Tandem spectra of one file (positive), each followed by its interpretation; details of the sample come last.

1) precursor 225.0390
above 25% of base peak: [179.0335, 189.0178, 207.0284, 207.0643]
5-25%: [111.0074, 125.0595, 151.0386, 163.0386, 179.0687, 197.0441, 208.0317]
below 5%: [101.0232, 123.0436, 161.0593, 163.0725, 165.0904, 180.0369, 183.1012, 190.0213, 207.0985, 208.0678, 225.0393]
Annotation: Composition C10H9O6+; not identified further. Elutes at 3.5 min.
Peak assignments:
  m/z 225.0393 C10H9O6+ precursor
  m/z 207.0284 C10H7O5+ loss of H2O
  m/z 197.0441 C9H9O5+ loss of CO
  m/z 179.0335 C9H7O4+ loss of CH2O2
  m/z 163.0386 C9H7O3+ loss of CH2O3
  m/z 151.0386 C8H7O3+ loss of C2H2O3
  m/z 125.0595 C7H9O2+ loss of C3O4
  m/z 111.0074 C5H3O3+

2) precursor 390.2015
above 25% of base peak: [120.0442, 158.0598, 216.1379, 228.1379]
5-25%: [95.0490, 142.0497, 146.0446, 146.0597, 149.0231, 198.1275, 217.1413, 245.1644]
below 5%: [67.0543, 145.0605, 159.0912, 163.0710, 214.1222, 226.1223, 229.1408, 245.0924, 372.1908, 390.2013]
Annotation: C20H28N3O5+; most likely C20H27N3O5 as [M+H]+. No structure assigned. Class: Carboxylic acids and derivatives. Elutes at 3.6 min.
Peak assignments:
  m/z 390.2013 C20H28N3O5+ precursor
  m/z 245.1644 C15H21N2O+
  m/z 228.1379 C15H18NO+
  m/z 216.1379 C14H18NO+
  m/z 198.1275 C14H16N+
  m/z 163.0710 C5H11N2O4+
  m/z 159.0912 C10H11N2+
  m/z 158.0598 C10H8NO+
  m/z 149.0231 C8H5O3+
  m/z 146.0597 C9H8NO+
  m/z 146.0446 C5H8NO4+
  m/z 142.0497 C6H8NO3+
  m/z 120.0442 C7H6NO+
  m/z 95.0490 C6H7O+

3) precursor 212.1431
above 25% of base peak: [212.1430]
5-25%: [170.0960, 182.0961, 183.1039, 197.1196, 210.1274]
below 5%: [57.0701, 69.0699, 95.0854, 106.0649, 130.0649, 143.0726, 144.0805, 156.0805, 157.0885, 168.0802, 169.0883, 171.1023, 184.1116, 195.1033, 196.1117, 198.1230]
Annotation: Composition C15H18N+; not identified further. Elutes at 3.6 min.
Peak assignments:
  m/z 212.1430 C15H18N+ precursor
  m/z 197.1196 C14H15N+•
  m/z 196.1117 C14H14N+ loss of CH4
  m/z 184.1116 C13H14N+ loss of C2H4
  m/z 183.1039 C13H13N+•
  m/z 182.0961 C13H12N+ loss of C2H6
  m/z 170.0960 C12H12N+ loss of C3H6
  m/z 169.0883 C12H11N+•
  m/z 168.0802 C12H10N+ loss of C3H8
  m/z 156.0805 C11H10N+ loss of C4H8
  m/z 144.0805 C10H10N+ loss of C5H8
  m/z 130.0649 C9H8N+ loss of C6H10
  m/z 106.0649 C7H8N+
  m/z 95.0854 C7H11+
  m/z 69.0699 C5H9+

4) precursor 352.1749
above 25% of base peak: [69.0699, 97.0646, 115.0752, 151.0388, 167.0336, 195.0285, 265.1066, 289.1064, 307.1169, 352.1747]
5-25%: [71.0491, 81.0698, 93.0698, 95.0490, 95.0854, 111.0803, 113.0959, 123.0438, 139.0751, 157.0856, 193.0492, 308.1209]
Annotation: Composition C18H26NO6+; not identified further. Elutes at 3.6 min.
Peak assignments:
  m/z 352.1747 C18H26NO6+ precursor
  m/z 307.1169 C16H19O6+ loss of C2H7N
  m/z 289.1064 C16H17O5+ loss of C2H9NO
  m/z 265.1066 C14H17O5+ loss of C4H9NO
  m/z 195.0285 C9H7O5+
  m/z 193.0492 C10H9O4+
  m/z 167.0336 C8H7O4+
  m/z 157.0856 C8H13O3+
  m/z 151.0388 C8H7O3+
  m/z 139.0751 C8H11O2+
  m/z 123.0438 C7H7O2+
  m/z 115.0752 C6H11O2+
  m/z 113.0959 C7H13O+
  m/z 111.0803 C7H11O+
  m/z 97.0646 C6H9O+
  m/z 95.0854 C7H11+
  m/z 95.0490 C6H7O+
  m/z 93.0698 C7H9+
  m/z 81.0698 C6H9+
  m/z 71.0491 C4H7O+
  m/z 69.0699 C5H9+

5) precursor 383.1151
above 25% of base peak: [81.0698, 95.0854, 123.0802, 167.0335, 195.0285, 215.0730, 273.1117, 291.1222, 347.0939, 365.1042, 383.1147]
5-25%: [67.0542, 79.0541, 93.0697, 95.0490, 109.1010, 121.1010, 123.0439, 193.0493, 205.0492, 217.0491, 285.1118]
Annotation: C18H23O7S+; most likely C18H22O7S as [M+H]+. No structure assigned. Class: Macrolides and analogues. Elutes at 3.6 min.
Possible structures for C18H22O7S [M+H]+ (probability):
  CC1CCCC(SCC(=O)O)CC(=O)c2c(O)cc(O)cc2CC(=O)O1 (in silico) (0.09)
  CC1CC(C)OC(=O)c2c(O)cc(O)cc2CSCC(=O)C(=O)C(O)C1 (0.04)
  other (0.87)
Peak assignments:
  m/z 383.1147 C18H23O7S+ precursor
  m/z 365.1042 C18H21O6S+ loss of H2O
  m/z 347.0939 C18H19O5S+ loss of 2 H2O
  m/z 291.1222 C16H19O5+ loss of C2H4O2S
  m/z 285.1118 C17H17O4+ loss of CH6O3S
  m/z 273.1117 C16H17O4+
  m/z 217.0491 C12H9O4+
  m/z 215.0730 C10H15O3S+
  m/z 205.0492 C11H9O4+
  m/z 195.0285 C9H7O5+
  m/z 193.0493 C10H9O4+
  m/z 167.0335 C8H7O4+
  m/z 123.0802 C8H11O+
  m/z 123.0439 C7H7O2+
  m/z 121.1010 C9H13+
  m/z 109.1010 C8H13+
  m/z 95.0854 C7H11+
  m/z 95.0490 C6H7O+
  m/z 93.0697 C7H9+
  m/z 81.0698 C6H9+
  m/z 79.0541 C6H7+
  m/z 67.0542 C5H7+

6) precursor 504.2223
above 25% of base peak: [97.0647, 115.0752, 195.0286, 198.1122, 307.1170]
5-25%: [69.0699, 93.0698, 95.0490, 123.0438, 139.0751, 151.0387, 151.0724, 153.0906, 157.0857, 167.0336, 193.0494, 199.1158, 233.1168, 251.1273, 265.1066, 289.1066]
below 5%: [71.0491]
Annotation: Composition C26H34NO9+; not identified further. Elutes at 3.6 min.
Peak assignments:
  m/z 307.1170 C16H19O6+
  m/z 289.1066 C16H17O5+
  m/z 265.1066 C14H17O5+
  m/z 251.1273 C14H19O4+
  m/z 233.1168 C14H17O3+
  m/z 198.1122 C10H16NO3+
  m/z 195.0286 C9H7O5+
  m/z 193.0494 C10H9O4+
  m/z 167.0336 C8H7O4+
  m/z 157.0857 C8H13O3+
  m/z 153.0906 C9H13O2+
  m/z 151.0387 C8H7O3+
  m/z 139.0751 C8H11O2+
  m/z 123.0438 C7H7O2+
  m/z 115.0752 C6H11O2+
  m/z 97.0647 C6H9O+
  m/z 95.0490 C6H7O+
  m/z 93.0698 C7H9+
  m/z 71.0491 C4H7O+
  m/z 69.0699 C5H9+

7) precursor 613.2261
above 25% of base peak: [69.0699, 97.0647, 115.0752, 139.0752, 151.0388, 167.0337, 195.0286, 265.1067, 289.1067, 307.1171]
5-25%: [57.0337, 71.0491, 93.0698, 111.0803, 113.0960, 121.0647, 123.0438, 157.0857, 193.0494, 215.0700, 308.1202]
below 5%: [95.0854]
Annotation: Composition C32H37O12+; not identified further. Elutes at 3.6 min.
Peak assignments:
  m/z 307.1171 C16H19O6+
  m/z 289.1067 C16H17O5+
  m/z 265.1067 C14H17O5+
  m/z 215.0700 C13H11O3+
  m/z 195.0286 C9H7O5+
  m/z 193.0494 C10H9O4+
  m/z 167.0337 C8H7O4+
  m/z 157.0857 C8H13O3+
  m/z 151.0388 C8H7O3+
  m/z 139.0752 C8H11O2+
  m/z 123.0438 C7H7O2+
  m/z 121.0647 C8H9O+
  m/z 115.0752 C6H11O2+
  m/z 113.0960 C7H13O+
  m/z 111.0803 C7H11O+
  m/z 97.0647 C6H9O+
  m/z 95.0854 C7H11+
  m/z 93.0698 C7H9+
  m/z 71.0491 C4H7O+
  m/z 69.0699 C5H9+
  m/z 57.0337 C3H5O+

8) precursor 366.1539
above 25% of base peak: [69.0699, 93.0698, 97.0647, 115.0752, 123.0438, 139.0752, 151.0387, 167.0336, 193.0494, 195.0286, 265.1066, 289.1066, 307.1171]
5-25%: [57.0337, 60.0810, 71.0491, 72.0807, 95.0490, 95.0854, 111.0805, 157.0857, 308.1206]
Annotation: Composition C18H24NO7+; not identified further. Elutes at 3.6 min.
Peak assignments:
  m/z 307.1171 C16H19O6+ loss of C2H5NO
  m/z 289.1066 C16H17O5+ loss of C2H7NO2
  m/z 265.1066 C14H17O5+
  m/z 195.0286 C9H7O5+
  m/z 193.0494 C10H9O4+
  m/z 167.0336 C8H7O4+
  m/z 157.0857 C8H13O3+
  m/z 151.0387 C8H7O3+
  m/z 139.0752 C8H11O2+
  m/z 123.0438 C7H7O2+
  m/z 115.0752 C6H11O2+
  m/z 111.0805 C7H11O+
  m/z 97.0647 C6H9O+
  m/z 95.0854 C7H11+
  m/z 95.0490 C6H7O+
  m/z 93.0698 C7H9+
  m/z 71.0491 C4H7O+
  m/z 69.0699 C5H9+
  m/z 57.0337 C3H5O+

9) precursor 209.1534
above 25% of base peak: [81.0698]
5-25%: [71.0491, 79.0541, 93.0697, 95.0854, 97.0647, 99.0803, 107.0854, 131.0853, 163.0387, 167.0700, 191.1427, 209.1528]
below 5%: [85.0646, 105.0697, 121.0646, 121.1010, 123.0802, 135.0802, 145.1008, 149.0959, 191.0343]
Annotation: Composition C13H21O2+; not identified further. Elutes at 3.6 min.
Peak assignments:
  m/z 209.1528 C13H21O2+ precursor
  m/z 191.1427 C13H19O+ loss of H2O
  m/z 149.0959 C10H13O+ loss of C3H8O
  m/z 145.1008 C11H13+ loss of C2H8O2
  m/z 135.0802 C9H11O+ loss of C4H10O
  m/z 131.0853 C10H11+ loss of C3H10O2
  m/z 121.1010 C9H13+ loss of C4H8O2
  m/z 107.0854 C8H11+
  m/z 105.0697 C8H9+
  m/z 99.0803 C6H11O+
  m/z 97.0647 C6H9O+
  m/z 95.0854 C7H11+
  m/z 93.0697 C7H9+
  m/z 81.0698 C6H9+
  m/z 79.0541 C6H7+
  m/z 71.0491 C4H7O+

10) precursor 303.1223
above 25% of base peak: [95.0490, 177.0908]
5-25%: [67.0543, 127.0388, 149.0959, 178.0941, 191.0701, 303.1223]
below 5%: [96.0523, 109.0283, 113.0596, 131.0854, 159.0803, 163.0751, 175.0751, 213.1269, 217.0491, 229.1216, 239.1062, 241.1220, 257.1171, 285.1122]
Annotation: Composition C17H19O5+; not identified further. Elutes at 3.7 min.
Peak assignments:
  m/z 303.1223 C17H19O5+ precursor
  m/z 241.1220 C16H17O2+ loss of CH2O3
  m/z 191.0701 C11H11O3+
  m/z 177.0908 C11H13O2+
  m/z 163.0751 C10H11O2+
  m/z 149.0959 C10H13O+
  m/z 127.0388 C6H7O3+
  m/z 113.0596 C6H9O2+
  m/z 95.0490 C6H7O+
  m/z 67.0543 C5H7+

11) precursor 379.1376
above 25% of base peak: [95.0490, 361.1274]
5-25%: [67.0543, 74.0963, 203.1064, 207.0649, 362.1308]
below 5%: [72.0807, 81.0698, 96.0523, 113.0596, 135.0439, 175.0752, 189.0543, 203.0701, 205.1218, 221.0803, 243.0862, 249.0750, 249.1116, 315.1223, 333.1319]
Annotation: Composition C19H23O8+; not identified further. Elutes at 3.7 min.
Peak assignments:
  m/z 361.1274 C19H21O7+ loss of H2O
  m/z 207.0649 C11H11O4+
  m/z 203.1064 C13H15O2+
  m/z 203.0701 C12H11O3+
  m/z 95.0490 C6H7O+
  m/z 67.0543 C5H7+

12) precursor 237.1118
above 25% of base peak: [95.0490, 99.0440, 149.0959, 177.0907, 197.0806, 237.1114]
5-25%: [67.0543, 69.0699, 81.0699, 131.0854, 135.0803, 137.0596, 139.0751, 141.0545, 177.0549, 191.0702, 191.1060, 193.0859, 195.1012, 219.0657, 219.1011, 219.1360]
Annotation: Composition C13H17O4+; not identified further. Possibly formed in the source. Elutes at 3.7 min.
Peak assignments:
  m/z 237.1114 C13H17O4+ precursor
  m/z 219.1011 C13H15O3+ loss of H2O
  m/z 197.0806 C10H13O4+ loss of C3H4
  m/z 195.1012 C11H15O3+ loss of C2H2O
  m/z 193.0859 C11H13O3+ loss of C2H4O
  m/z 191.1060 C12H15O2+ loss of CH2O2
  m/z 191.0702 C11H11O3+ loss of C2H6O
  m/z 177.0907 C11H13O2+ loss of C2H4O2
  m/z 177.0549 C10H9O3+ loss of C3H8O
  m/z 149.0959 C10H13O+ loss of C3H4O3
  m/z 141.0545 C7H9O3+ loss of C6H8O
  m/z 139.0751 C8H11O2+ loss of C5H6O2
  m/z 137.0596 C8H9O2+
  m/z 135.0803 C9H11O+
  m/z 131.0854 C10H11+
  m/z 99.0440 C5H7O2+
  m/z 95.0490 C6H7O+
  m/z 81.0699 C6H9+
  m/z 69.0699 C5H9+
  m/z 67.0543 C5H7+

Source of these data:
Species named by the depositors: Alternaria
Instrument: Q Exactive
Sample: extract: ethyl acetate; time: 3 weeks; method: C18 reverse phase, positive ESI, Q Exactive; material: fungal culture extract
Study: Chemical and Genetic Fungal Diversity
